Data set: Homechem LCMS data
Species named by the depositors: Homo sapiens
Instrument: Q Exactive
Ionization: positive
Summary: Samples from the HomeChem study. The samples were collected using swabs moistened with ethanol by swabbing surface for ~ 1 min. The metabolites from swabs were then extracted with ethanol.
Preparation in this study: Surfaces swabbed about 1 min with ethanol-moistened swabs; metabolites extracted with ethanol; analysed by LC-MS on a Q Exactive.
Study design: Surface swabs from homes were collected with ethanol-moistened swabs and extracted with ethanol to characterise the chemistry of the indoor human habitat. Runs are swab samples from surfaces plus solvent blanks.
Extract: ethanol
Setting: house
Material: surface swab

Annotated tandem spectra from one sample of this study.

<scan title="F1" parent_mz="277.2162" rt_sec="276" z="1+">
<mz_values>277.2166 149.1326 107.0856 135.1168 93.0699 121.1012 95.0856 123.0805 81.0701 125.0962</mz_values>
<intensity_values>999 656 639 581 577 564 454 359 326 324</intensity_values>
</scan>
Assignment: Ion formula C18H29O2+; adduct and structure open. Class: Prenol lipids.
Peak formulas, by exact mass: 81.0701: C6H9+ | 93.0699: C7H9+ | 95.0856: C7H11+ | 107.0856: C8H11+ | 121.1012: C9H13+ | 123.0805: C8H11O+ | 125.0962: C8H13O+ | 135.1168: C10H15+ | 149.1326: C11H17+ | 277.2166: precursor

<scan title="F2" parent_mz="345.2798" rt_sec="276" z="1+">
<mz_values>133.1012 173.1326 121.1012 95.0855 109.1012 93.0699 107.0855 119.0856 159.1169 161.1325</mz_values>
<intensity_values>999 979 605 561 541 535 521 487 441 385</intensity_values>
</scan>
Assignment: Ion formula C23H37O2+; adduct and structure open.
Peak formulas, by exact mass: 93.0699: C7H9+ | 95.0855: C7H11+ | 107.0855: C8H11+ | 109.1012: C8H13+ | 119.0856: C9H11+ | 121.1012: C9H13+ | 159.1169: C12H15+ | 161.1325: C12H17+ | 173.1326: C13H17+

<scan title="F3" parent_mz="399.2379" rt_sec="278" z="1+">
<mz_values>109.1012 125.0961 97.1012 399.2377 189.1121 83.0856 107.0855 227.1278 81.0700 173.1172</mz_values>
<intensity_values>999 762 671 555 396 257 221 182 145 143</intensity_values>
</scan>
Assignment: Ion formula C21H35O7+; adduct and structure open.
Peak formulas, by exact mass: 81.0700: C6H9+ | 83.0856: C6H11+ | 97.1012: C7H13+ | 107.0855: C8H11+ | 109.1012: C8H13+ | 125.0961: C8H13O+ | 173.1172: C9H17O3+ | 189.1121: C9H17O4+ | 227.1278: C12H19O4+ | 399.2377: precursor

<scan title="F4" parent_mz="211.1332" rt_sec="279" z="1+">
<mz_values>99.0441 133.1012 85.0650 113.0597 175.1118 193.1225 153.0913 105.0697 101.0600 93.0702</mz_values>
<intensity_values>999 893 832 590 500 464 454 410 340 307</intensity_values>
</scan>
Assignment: Ion formula C12H19O3+; adduct and structure open.
Peak formulas, by exact mass: 85.0650: C5H9O+ | 93.0702: C7H9+ | 99.0441: C5H7O2+ | 101.0600: C5H9O2+ | 105.0697: C8H9+ | 113.0597: C6H9O2+ (C6H10O lost) | 153.0913: C9H13O2+ (C3H6O lost) | 175.1118: C12H15O+ (2 H2O lost) | 193.1225: C12H17O2+ (H2O lost)

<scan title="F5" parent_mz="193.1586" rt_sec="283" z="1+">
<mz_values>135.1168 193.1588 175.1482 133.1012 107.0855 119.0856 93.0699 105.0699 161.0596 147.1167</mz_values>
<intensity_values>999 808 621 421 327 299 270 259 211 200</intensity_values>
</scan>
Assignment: C13H21O+; most likely C13H20O as [M+H]+. No structure assigned.
Peak formulas, by exact mass: 93.0699: C7H9+ | 105.0699: C8H9+ (C5H12O lost) | 107.0855: C8H11+ (C5H10O lost) | 119.0856: C9H11+ (C4H10O lost) | 135.1168: C10H15+ (C3H6O lost) | 147.1167: C11H15+ (C2H6O lost) | 175.1482: C13H19+ (H2O lost) | 193.1588: precursor
Chance of each structure for C13H20O [M+H]+: 10% Ionone, CC(=O)C=CC1C(C)=CCCC1(C)C | 5% 1-(3-methyl-6-prop-1-en-2-ylcyclohex-2-en-1-yl)propan-2-one, C=C(C)C1CCC(C)=CC1CC(C)=O | 4% pseudoionone, CC(=O)C=CC=C(C)CCC=C(C)C | 81% something else

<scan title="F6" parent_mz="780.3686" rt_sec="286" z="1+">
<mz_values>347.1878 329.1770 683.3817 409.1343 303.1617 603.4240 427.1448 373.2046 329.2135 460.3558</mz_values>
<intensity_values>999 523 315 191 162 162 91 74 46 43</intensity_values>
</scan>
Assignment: No annotation.

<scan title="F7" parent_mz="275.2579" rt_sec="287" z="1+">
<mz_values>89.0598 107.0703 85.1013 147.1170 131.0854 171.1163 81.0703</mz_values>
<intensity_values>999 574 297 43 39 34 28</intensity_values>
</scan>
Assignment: Ion formula C16H35O3+; adduct and structure open. Class: Organooxygen compounds.
Peak formulas, by exact mass: 85.1013: C6H13+ | 107.0703: C4H11O3+

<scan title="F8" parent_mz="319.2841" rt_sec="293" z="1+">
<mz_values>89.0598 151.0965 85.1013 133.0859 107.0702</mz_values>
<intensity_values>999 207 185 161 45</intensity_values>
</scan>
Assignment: [M+H]+, C18H38O4, C(CCCCCCCC)CCCOCCOCCOCCO, Triethylene Glycol Monododecyl Ether [level 2] Branching and double-bond position are not determined by this spectrum.
Peak formulas, by exact mass: 85.1013: C6H13+ | 107.0702: C4H11O3+ | 151.0965: C6H15O4+
